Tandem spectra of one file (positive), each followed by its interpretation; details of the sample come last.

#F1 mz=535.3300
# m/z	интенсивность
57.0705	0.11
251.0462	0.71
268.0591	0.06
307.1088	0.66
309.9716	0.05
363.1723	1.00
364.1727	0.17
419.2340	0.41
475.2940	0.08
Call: Unassigned. RT = 464 s

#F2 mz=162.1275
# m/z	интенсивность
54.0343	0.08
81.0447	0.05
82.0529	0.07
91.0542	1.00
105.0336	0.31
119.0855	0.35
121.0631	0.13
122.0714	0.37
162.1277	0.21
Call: Ion formula C11H16N+; adduct and structure open. RT = 583 s

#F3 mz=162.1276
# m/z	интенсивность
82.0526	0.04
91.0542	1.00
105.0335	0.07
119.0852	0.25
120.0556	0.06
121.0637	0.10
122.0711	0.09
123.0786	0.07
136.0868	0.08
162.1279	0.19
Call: Ion formula C11H16N+; adduct and structure open. RT = 614 s

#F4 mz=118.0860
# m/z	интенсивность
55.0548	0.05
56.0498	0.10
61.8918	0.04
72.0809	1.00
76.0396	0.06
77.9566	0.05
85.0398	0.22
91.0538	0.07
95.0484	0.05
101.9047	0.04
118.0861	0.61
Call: Assigned ions: 72.0809 C4H10N+, 56.0498 C3H6N+. Ion formula C5H12NO2+; adduct and structure open. Class: Carboxylic acids and derivatives. RT = 647 s

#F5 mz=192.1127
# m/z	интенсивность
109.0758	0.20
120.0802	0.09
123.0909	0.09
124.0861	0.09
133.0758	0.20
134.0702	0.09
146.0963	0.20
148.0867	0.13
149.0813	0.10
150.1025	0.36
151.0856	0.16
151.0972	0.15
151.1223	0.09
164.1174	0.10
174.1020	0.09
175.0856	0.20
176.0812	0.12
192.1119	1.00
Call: Ion formula C10H14N3O+; adduct and structure open. RT = 704 s

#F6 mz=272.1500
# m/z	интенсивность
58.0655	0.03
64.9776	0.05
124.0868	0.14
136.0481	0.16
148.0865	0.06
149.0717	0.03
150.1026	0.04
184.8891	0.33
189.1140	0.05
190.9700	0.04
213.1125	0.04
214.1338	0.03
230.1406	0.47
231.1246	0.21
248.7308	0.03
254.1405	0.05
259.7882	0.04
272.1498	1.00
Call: Ion formula C14H18N5O+; adduct and structure open. This ion alone may not settle the call. RT = 706 s

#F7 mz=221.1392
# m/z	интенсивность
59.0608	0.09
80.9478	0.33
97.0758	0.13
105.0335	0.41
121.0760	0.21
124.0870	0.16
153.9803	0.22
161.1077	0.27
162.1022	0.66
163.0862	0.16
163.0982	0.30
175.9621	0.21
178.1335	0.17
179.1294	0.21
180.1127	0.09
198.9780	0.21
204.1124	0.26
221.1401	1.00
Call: Ion formula C11H17N4O+; adduct and structure open. This ion alone may not settle the call. RT = 707 s

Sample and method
Organism or sample type: Homo sapiens
Instrument: Q Exactive
Preparation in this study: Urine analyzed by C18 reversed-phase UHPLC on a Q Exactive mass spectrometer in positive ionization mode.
Material: urine
Clinical group: type 1 diabetes
Method: C18 RP-UHPLC positive mode, Q Exactive
Study: SEED Grants - - Urine
